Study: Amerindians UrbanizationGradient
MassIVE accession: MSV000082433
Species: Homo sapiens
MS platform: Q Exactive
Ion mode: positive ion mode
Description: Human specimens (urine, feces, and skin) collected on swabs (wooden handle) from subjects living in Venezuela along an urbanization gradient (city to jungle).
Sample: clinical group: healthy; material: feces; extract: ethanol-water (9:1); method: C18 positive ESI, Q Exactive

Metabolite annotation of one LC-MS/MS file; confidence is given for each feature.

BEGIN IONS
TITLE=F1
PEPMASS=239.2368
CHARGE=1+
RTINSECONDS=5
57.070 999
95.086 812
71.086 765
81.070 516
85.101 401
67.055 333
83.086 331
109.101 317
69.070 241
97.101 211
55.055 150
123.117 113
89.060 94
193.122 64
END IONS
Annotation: Composition C16H31O+; not identified further. Confidence 1.00.
Peak assignments: 55.055: C4H7+ | 57.070: C4H9+ | 67.055: C5H7+ | 69.070: C5H9+ | 71.086: C5H11+ | 81.070: C6H9+ | 83.086: C6H11+ | 85.101: C6H13+ | 95.086: C7H11+ | 97.101: C7H13+ | 109.101: C8H13+ | 123.117: C9H15+

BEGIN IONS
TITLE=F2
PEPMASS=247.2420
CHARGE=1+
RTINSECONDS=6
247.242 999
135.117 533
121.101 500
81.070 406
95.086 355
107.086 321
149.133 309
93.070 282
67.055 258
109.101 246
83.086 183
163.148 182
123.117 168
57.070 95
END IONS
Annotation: Composition C18H31+; not identified further. Confidence 1.00.
Peak assignments: 57.070: C4H9+ | 67.055: C5H7+ | 81.070: C6H9+ | 83.086: C6H11+ | 93.070: C7H9+ | 95.086: C7H11+ | 107.086: C8H11+ | 109.101: C8H13+ | 123.117: C9H15+ | 149.133: C11H17+ (C7H14 lost) | 163.148: C12H19+ (C6H12 lost) | 247.242: C18H31+ (precursor)

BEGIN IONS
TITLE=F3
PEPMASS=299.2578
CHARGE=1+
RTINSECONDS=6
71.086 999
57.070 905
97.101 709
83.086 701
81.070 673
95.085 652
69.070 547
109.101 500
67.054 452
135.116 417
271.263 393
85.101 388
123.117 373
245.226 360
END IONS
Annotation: Composition C18H35O3+; not identified further. Confidence 1.00.
Peak assignments: 57.070: C4H9+ | 67.054: C5H7+ | 69.070: C5H9+ | 71.086: C5H11+ | 81.070: C6H9+ | 83.086: C6H11+ | 85.101: C6H13+ | 95.085: C7H11+ | 97.101: C7H13+ | 109.101: C8H13+ | 123.117: C9H15+ | 245.226: C18H29+ (3 H2O lost) | 271.263: C17H35O2+ (CO lost)

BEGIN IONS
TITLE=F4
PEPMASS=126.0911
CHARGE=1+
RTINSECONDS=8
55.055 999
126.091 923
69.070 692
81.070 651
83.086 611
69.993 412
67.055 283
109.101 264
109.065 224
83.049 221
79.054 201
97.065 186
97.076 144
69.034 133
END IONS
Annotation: Composition C7H12NO+; not identified further. Confidence 1.00.
Peak assignments: 55.055: C4H7+ (C3H5NO lost) | 67.055: C5H7+ (C2H5NO lost) | 69.034: C4H5O+ (C3H7N lost) | 69.070: C5H9+ (C2H3NO lost) | 79.054: C6H7+ (CH5NO lost) | 81.070: C6H9+ (CH3NO lost) | 83.049: C5H7O+ (C2H5N lost) | 83.086: C6H11+ (HNCO lost) | 97.065: C6H9O+ (CH3N lost) | 109.065: C7H9O+ (NH3 lost) | 126.091: C7H12NO+ (precursor)

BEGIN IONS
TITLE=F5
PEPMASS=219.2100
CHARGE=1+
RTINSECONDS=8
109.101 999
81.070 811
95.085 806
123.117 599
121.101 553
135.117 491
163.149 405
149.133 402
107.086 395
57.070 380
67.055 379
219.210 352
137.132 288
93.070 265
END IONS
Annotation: Composition C16H27+; not identified further. Confidence 0.99.
Peak assignments: 57.070: C4H9+ | 67.055: C5H7+ | 81.070: C6H9+ | 93.070: C7H9+ | 95.085: C7H11+ | 107.086: C8H11+ | 109.101: C8H13+ | 123.117: C9H15+ (C7H12 lost) | 137.132: C10H17+ (C6H10 lost) | 149.133: C11H17+ (C5H10 lost) | 163.149: C12H19+ (C4H8 lost) | 219.210: C16H27+ (precursor)

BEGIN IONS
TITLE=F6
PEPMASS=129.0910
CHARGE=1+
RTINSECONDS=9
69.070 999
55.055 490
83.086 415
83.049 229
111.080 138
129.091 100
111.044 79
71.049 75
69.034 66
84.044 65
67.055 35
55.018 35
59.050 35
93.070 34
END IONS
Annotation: C7H13O2+; most likely C7H12O2 as [M+H]+. No structure assigned. Confidence 0.89.
Peak assignments: 55.055: C4H7+ (C3H6O2 lost) | 69.034: C4H5O+ (C3H8O lost) | 69.070: C5H9+ (C2H4O2 lost) | 71.049: C4H7O+ (C3H6O lost) | 83.049: C5H7O+ (C2H6O lost) | 83.086: C6H11+ (CH2O2 lost) | 111.080: C7H11O+ (H2O lost) | 129.091: C7H13O2+ (precursor)

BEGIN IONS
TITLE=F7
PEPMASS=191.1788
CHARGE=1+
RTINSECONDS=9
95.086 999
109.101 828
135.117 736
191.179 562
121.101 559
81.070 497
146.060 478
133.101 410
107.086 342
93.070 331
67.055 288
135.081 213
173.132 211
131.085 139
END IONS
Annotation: Composition C14H23+; not identified further. Confidence 1.00.
Peak assignments: 67.055: C5H7+ | 81.070: C6H9+ | 93.070: C7H9+ (C7H14 lost) | 95.086: C7H11+ (C7H12 lost) | 107.086: C8H11+ (C6H12 lost) | 109.101: C8H13+ (C6H10 lost) | 191.179: C14H23+ (precursor)

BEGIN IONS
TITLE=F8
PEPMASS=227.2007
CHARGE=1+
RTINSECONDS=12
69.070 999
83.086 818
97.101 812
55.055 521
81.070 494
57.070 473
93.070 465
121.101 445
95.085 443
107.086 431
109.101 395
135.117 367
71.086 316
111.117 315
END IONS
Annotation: Composition C14H27O2+; not identified further. Confidence 1.00.
Peak assignments: 55.055: C4H7+ | 57.070: C4H9+ | 69.070: C5H9+ | 71.086: C5H11+ | 81.070: C6H9+ | 83.086: C6H11+ | 93.070: C7H9+ | 95.085: C7H11+ | 97.101: C7H13+ | 107.086: C8H11+ | 109.101: C8H13+ | 111.117: C8H15+

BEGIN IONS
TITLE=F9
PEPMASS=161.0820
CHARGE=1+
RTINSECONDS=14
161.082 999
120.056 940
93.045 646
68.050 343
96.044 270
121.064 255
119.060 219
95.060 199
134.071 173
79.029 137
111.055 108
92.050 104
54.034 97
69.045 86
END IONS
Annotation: Composition C8H9N4+; not identified further. Confidence 1.00.
Peak assignments: 54.034: C3H4N+ | 68.050: C4H6N+ (C4H3N3 lost) | 69.045: C3H5N2+ (C5H4N2 lost) | 79.029: C4H3N2+ (C4H6N2 lost) | 92.050: C6H6N+ (C2H3N3 lost) | 93.045: C5H5N2+ (C3H4N2 lost) | 95.060: C5H7N2+ (C3H2N2 lost) | 119.060: C7H7N2+ (CH2N2 lost) | 120.056: C6H6N3+ (C2H3N lost) | 121.064: C6H7N3+• | 134.071: C7H8N3+ (HCN lost) | 161.082: C8H9N4+ (precursor)

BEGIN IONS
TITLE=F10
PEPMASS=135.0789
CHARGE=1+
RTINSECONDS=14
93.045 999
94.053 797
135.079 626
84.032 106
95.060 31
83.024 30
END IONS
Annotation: Unknown.

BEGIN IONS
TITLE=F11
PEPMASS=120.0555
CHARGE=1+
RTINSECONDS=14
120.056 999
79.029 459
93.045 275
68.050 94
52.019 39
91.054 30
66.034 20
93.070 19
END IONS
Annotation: Composition C6H6N3+; not identified further. Confidence 1.00.
Peak assignments: 52.019: C3H2N+ (C3H4N2 lost) | 66.034: C4H4N+ (C2H2N2 lost) | 79.029: C4H3N2+ (C2H3N lost) | 93.045: C5H5N2+ (HCN lost) | 120.056: C6H6N3+ (precursor)

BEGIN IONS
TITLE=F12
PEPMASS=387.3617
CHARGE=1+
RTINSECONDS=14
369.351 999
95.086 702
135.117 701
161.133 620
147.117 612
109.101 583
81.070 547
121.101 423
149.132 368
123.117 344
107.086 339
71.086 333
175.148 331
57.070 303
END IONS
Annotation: C27H47O+; most likely C27H46O as [M+H]+. No structure assigned. Confidence 0.96.
Peak assignments: 57.070: C4H9+ | 71.086: C5H11+ | 81.070: C6H9+ | 95.086: C7H11+ | 107.086: C8H11+ | 109.101: C8H13+ | 123.117: C9H15+ | 147.117: C11H15+ | 149.132: C11H17+ | 161.133: C12H17+ | 175.148: C13H19+ | 369.351: C27H45+ (H2O lost)
Structure candidates for C27H46O [M+H]+, most likely first: Cholestan-3-One, CC(C)CCCC(C)C1CCC2C3CCC4CC(=O)CCC4(C)C3CCC12C 17% | CC(C)CCCC(C)C1CCC2C3CCC4CC(O)CCC45CC35CCC12C 5% | not listed 78%

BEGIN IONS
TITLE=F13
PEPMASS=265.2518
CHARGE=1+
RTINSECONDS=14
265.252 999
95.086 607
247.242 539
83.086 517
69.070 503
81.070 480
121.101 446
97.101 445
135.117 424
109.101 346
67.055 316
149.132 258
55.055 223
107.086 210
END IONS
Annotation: Composition C18H33O+; not identified further. Confidence 1.00.
Peak assignments: 55.055: C4H7+ | 67.055: C5H7+ | 69.070: C5H9+ | 81.070: C6H9+ | 83.086: C6H11+ | 95.086: C7H11+ | 97.101: C7H13+ | 107.086: C8H11+ | 109.101: C8H13+ | 149.132: C11H17+ | 247.242: C18H31+ (H2O lost) | 265.252: C18H33O+ (precursor)

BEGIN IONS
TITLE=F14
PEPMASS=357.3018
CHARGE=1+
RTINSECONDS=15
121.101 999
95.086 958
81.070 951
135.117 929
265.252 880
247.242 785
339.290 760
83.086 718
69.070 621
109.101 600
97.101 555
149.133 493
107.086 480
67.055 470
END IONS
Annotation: [M+H]+ of MG 18:1, C21H40O4. Confidence 0.97.
Peak assignments: 67.055: C5H7+ | 69.070: C5H9+ | 81.070: C6H9+ | 83.086: C6H11+ | 95.086: C7H11+ | 97.101: C7H13+ | 107.086: C8H11+ | 109.101: C8H13+ | 149.133: C11H17+ | 247.242: C18H31+ | 265.252: C18H33O+ (C3H8O3 lost) | 339.290: C21H39O3+ (H2O lost)

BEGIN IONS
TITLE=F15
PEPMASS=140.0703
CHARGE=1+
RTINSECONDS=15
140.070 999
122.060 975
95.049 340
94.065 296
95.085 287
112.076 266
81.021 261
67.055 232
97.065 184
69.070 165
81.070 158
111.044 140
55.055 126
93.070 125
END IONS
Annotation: Composition C7H10NO2+; not identified further. Confidence 0.98.
Peak assignments: 55.055: C4H7+ (C3H3NO2 lost) | 67.055: C5H7+ (C2H3NO2 lost) | 69.070: C5H9+ (C2HNO2 lost) | 81.021: C4H3NO+• | 81.070: C6H9+ (CHNO2 lost) | 94.065: C6H8N+ (CH2O2 lost) | 95.049: C6H7O+ (CH3NO lost) | 97.065: C6H9O+ (HNCO lost) | 111.044: C6H7O2+ (CH3N lost) | 112.076: C6H10NO+ (CO lost) | 122.060: C7H8NO+ (H2O lost) | 140.070: C7H10NO2+ (precursor)

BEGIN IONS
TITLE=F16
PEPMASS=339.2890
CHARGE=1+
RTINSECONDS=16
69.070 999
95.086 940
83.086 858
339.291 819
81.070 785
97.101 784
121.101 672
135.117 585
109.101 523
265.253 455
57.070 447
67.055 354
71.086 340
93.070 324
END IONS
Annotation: Composition C21H39O3+; not identified further. Confidence 1.00. May be an in-source fragment of F14.
Peak assignments: 57.070: C4H9+ | 67.055: C5H7+ | 69.070: C5H9+ | 71.086: C5H11+ | 81.070: C6H9+ | 83.086: C6H11+ | 93.070: C7H9+ | 95.086: C7H11+ | 97.101: C7H13+ | 109.101: C8H13+ | 265.253: C18H33O+ (C3H6O2 lost) | 339.291: C21H39O3+ (precursor)

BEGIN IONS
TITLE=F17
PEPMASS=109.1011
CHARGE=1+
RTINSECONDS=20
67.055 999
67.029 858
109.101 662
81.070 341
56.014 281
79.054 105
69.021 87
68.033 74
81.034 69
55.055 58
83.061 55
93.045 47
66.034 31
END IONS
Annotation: Composition C8H13+; not identified further. Confidence 1.00.
Peak assignments: 55.055: C4H7+ (C4H6 lost) | 67.055: C5H7+ (C3H6 lost) | 79.054: C6H7+ (C2H6 lost) | 81.070: C6H9+ (C2H4 lost) | 109.101: C8H13+ (precursor)

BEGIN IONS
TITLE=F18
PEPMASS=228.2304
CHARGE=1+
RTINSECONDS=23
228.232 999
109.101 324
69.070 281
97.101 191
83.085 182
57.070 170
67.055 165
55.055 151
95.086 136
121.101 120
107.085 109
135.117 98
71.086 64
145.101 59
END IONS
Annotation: Composition C14H30NO+; not identified further. Confidence 0.95.
Peak assignments: 55.055: C4H7+ | 57.070: C4H9+ | 67.055: C5H7+ | 69.070: C5H9+ | 71.086: C5H11+ | 83.085: C6H11+ | 95.086: C7H11+ | 97.101: C7H13+ | 107.085: C8H11+ | 109.101: C8H13+ | 228.232: C14H30NO+ (precursor)

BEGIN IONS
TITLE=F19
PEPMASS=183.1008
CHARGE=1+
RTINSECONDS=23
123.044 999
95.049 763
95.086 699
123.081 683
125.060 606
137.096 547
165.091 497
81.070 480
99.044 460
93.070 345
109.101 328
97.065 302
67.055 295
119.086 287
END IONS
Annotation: Composition C10H15O3+; not identified further. Confidence 1.00.
Peak assignments: 67.055: C5H7+ | 81.070: C6H9+ | 93.070: C7H9+ (C3H6O3 lost) | 95.049: C6H7O+ (C4H8O2 lost) | 95.086: C7H11+ (C3H4O3 lost) | 97.065: C6H9O+ (C4H6O2 lost) | 99.044: C5H7O2+ (C5H8O lost) | 109.101: C8H13+ (C2H2O3 lost) | 119.086: C9H11+ (CH2O2 + H2O lost) | 123.044: C7H7O2+ (C3H8O lost) | 125.060: C7H9O2+ (C3H6O lost) | 137.096: C9H13O+ (CH2O2 lost) | 165.091: C10H13O2+ (H2O lost)

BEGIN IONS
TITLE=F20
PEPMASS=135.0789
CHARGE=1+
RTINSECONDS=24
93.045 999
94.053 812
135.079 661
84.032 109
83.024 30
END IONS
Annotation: Not annotated.

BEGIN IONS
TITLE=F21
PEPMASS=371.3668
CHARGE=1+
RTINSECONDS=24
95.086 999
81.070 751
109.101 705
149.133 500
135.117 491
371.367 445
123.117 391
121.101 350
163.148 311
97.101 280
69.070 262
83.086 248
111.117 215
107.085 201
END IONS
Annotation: Composition C27H47+; not identified further. Confidence 1.00.
Peak assignments: 69.070: C5H9+ | 81.070: C6H9+ | 83.086: C6H11+ | 95.086: C7H11+ | 97.101: C7H13+ | 107.085: C8H11+ | 109.101: C8H13+ | 111.117: C8H15+ | 123.117: C9H15+ | 149.133: C11H17+ | 163.148: C12H19+ | 371.367: C27H47+ (precursor)

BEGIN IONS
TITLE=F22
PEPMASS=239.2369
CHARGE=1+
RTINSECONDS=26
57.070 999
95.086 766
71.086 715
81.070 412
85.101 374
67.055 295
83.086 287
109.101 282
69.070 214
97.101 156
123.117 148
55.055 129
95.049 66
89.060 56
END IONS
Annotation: Composition C16H31O+; not identified further. Likely class: Fatty Acyls. Confidence 1.00.
Peak assignments: 55.055: C4H7+ | 57.070: C4H9+ | 67.055: C5H7+ | 69.070: C5H9+ | 71.086: C5H11+ | 81.070: C6H9+ | 83.086: C6H11+ | 85.101: C6H13+ | 95.086: C7H11+ | 97.101: C7H13+ | 109.101: C8H13+ | 123.117: C9H15+

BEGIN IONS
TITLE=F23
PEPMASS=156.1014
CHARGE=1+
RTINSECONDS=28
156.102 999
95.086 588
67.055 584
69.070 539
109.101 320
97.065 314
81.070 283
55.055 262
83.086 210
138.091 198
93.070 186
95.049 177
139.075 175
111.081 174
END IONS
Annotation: Composition C8H14NO2+; not identified further. Confidence 0.99.
Peak assignments: 55.055: C4H7+ | 67.055: C5H7+ (C3H7NO2 lost) | 69.070: C5H9+ (C3H5NO2 lost) | 81.070: C6H9+ (C2H5NO2 lost) | 83.086: C6H11+ (C2H3NO2 lost) | 93.070: C7H9+ (CH5NO2 lost) | 95.049: C6H7O+ (C2H7NO lost) | 95.086: C7H11+ (CH3NO2 lost) | 97.065: C6H9O+ (C2H5NO lost) | 111.081: C7H11O+ (CH3NO lost) | 138.091: C8H12NO+ (H2O lost) | 139.075: C8H11O2+ (NH3 lost) | 156.102: C8H14NO2+ (precursor)

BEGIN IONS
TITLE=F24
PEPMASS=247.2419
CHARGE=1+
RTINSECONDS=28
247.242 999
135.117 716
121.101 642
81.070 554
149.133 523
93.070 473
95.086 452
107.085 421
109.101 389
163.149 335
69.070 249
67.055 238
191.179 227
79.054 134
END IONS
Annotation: Composition C18H31+; not identified further. Confidence 1.00.
Peak assignments: 67.055: C5H7+ | 69.070: C5H9+ | 79.054: C6H7+ | 81.070: C6H9+ | 93.070: C7H9+ | 95.086: C7H11+ | 107.085: C8H11+ | 109.101: C8H13+ | 149.133: C11H17+ (C7H14 lost) | 163.149: C12H19+ (C6H12 lost) | 191.179: C14H23+ (C4H8 lost) | 247.242: C18H31+ (precursor)

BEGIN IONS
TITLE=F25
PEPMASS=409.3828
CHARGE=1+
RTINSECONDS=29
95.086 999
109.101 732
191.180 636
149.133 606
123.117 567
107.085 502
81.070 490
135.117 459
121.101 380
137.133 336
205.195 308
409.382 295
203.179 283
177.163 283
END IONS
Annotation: Composition C30H49+; not identified further. Confidence 1.00.
Peak assignments: 81.070: C6H9+ | 95.086: C7H11+ | 107.085: C8H11+ | 109.101: C8H13+ | 123.117: C9H15+ | 137.133: C10H17+ | 149.133: C11H17+ | 177.163: C13H21+ | 191.180: C14H23+ | 203.179: C15H23+ | 205.195: C15H25+ | 409.382: C30H49+ (precursor)

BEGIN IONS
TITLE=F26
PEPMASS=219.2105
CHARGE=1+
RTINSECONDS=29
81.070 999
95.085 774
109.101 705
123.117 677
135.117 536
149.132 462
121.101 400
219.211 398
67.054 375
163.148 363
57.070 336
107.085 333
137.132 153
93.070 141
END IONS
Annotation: Composition C16H27+; not identified further. Confidence 0.99.
Peak assignments: 57.070: C4H9+ | 67.054: C5H7+ | 81.070: C6H9+ | 93.070: C7H9+ | 95.085: C7H11+ | 107.085: C8H11+ | 109.101: C8H13+ | 123.117: C9H15+ (C7H12 lost) | 137.132: C10H17+ (C6H10 lost) | 149.132: C11H17+ (C5H10 lost) | 163.148: C12H19+ (C4H8 lost) | 219.211: C16H27+ (precursor)

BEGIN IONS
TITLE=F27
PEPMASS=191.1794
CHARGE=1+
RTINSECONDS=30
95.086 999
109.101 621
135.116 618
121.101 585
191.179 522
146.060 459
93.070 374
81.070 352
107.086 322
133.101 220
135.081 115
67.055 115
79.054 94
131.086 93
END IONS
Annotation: Composition C14H23+; not identified further. Confidence 1.00.
Peak assignments: 67.055: C5H7+ | 79.054: C6H7+ | 81.070: C6H9+ | 93.070: C7H9+ (C7H14 lost) | 95.086: C7H11+ (C7H12 lost) | 107.086: C8H11+ (C6H12 lost) | 109.101: C8H13+ (C6H10 lost) | 191.179: C14H23+ (precursor)

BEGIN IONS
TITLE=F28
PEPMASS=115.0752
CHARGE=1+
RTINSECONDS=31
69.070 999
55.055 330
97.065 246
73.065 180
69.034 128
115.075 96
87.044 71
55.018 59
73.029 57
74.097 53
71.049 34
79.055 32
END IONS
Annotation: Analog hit: Mevalolactone | CC1(O)CCOC(=O)C1 | [M+H]+ | delta -15.9949 | -O. Ion C6H11O2+, neutral C6H10O2. Most simply one oxygen fewer (a deoxy form), position undetermined. The link is tentative.
Peak assignments: 55.055: C4H7+ (C2H4O2 lost) | 69.034: C4H5O+ (C2H6O lost) | 69.070: C5H9+ (CH2O2 lost) | 71.049: C4H7O+ (C2H4O lost) | 73.065: C4H9O+ (C2H2O lost) | 79.055: C6H7+ (2 H2O lost) | 87.044: C4H7O2+ (C2H4 lost) | 97.065: C6H9O+ (H2O lost) | 115.075: C6H11O2+ (precursor)

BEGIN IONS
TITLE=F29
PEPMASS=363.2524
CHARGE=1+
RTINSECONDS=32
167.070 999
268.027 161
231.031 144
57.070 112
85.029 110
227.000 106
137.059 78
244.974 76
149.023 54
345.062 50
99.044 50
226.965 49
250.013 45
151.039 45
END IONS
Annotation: Composition C22H35O4+; not identified further. Confidence 0.96.
Peak assignments: 57.070: C4H9+ | 85.029: C4H5O2+ | 99.044: C5H7O2+ | 137.059: C8H9O2+ | 149.023: C8H5O3+ | 151.039: C8H7O3+ | 167.070: C9H11O3+

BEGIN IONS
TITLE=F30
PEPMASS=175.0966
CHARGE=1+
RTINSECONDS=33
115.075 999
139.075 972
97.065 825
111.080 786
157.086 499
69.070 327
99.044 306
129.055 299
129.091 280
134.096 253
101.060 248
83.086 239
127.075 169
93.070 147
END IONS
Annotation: C8H15O4+; most likely C8H14O4 as [M+H]+. No structure assigned. Confidence 0.91.
Peak assignments: 69.070: C5H9+ | 83.086: C6H11+ (C2H4O4 lost) | 93.070: C7H9+ (CH6O4 lost) | 97.065: C6H9O+ (C2H6O3 lost) | 99.044: C5H7O2+ (C3H8O2 lost) | 101.060: C5H9O2+ (C3H6O2 lost) | 111.080: C7H11O+ (CH2O2 + H2O lost) | 115.075: C6H11O2+ (C2H4O2 lost) | 127.075: C7H11O2+ (CH4O2 lost) | 129.055: C6H9O3+ (C2H6O lost) | 129.091: C7H13O2+ (CH2O2 lost) | 139.075: C8H11O2+ (2 H2O lost) | 157.086: C8H13O3+ (H2O lost)

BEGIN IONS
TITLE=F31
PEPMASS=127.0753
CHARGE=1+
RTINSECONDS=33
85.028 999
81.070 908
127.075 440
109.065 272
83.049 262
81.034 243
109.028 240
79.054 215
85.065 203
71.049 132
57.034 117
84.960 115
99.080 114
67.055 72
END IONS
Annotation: Composition C7H11O2+; not identified further. Confidence 1.00. Co-elutes with F30, which gives this ion as a fragment: possibly formed in the source.
Peak assignments: 57.034: C3H5O+ (C4H6O lost) | 67.055: C5H7+ (C2H4O2 lost) | 71.049: C4H7O+ (C3H4O lost) | 79.054: C6H7+ (CH4O2 lost) | 81.034: C5H5O+ (C2H6O lost) | 81.070: C6H9+ (CH2O2 lost) | 83.049: C5H7O+ (C2H4O lost) | 85.028: C4H5O2+ (C3H6 lost) | 85.065: C5H9O+ (C2H2O lost) | 99.080: C6H11O+ (CO lost) | 109.065: C7H9O+ (H2O lost) | 127.075: C7H11O2+ (precursor)

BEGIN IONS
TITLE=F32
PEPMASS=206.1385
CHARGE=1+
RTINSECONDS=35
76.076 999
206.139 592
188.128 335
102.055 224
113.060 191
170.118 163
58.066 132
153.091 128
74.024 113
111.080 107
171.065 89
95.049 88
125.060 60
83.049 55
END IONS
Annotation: Composition C9H20NO4+; not identified further. Confidence 1.00.
Peak assignments: 58.066: C3H8N+ | 74.024: C2H4NO2+ | 76.076: C3H10NO+ | 83.049: C5H7O+ | 95.049: C6H7O+ | 102.055: C4H8NO2+ | 111.080: C7H11O+ (C2H9NO3 lost) | 113.060: C6H9O2+ (C3H11NO2 lost) | 125.060: C7H9O2+ (C2H11NO2 lost) | 153.091: C9H13O2+ (2 H2O + NH3 lost) | 170.118: C9H16NO2+ (2 H2O lost) | 188.128: C9H18NO3+ (H2O lost) | 206.139: C9H20NO4+ (precursor)

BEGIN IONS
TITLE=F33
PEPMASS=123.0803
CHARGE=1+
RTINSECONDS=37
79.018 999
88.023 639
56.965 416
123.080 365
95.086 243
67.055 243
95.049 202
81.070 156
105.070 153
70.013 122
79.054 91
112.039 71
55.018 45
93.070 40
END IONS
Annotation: C8H11O+; most likely C8H10O as [M+H]+. No structure assigned. Confidence 0.96.
Peak assignments: 55.018: C3H3O+ (C5H8 lost) | 67.055: C5H7+ (C3H4O lost) | 79.018: C5H3O+ (C3H8 lost) | 79.054: C6H7+ (C2H4O lost) | 81.070: C6H9+ (C2H2O lost) | 95.049: C6H7O+ (C2H4 lost) | 95.086: C7H11+ (CO lost) | 105.070: C8H9+ (H2O lost)
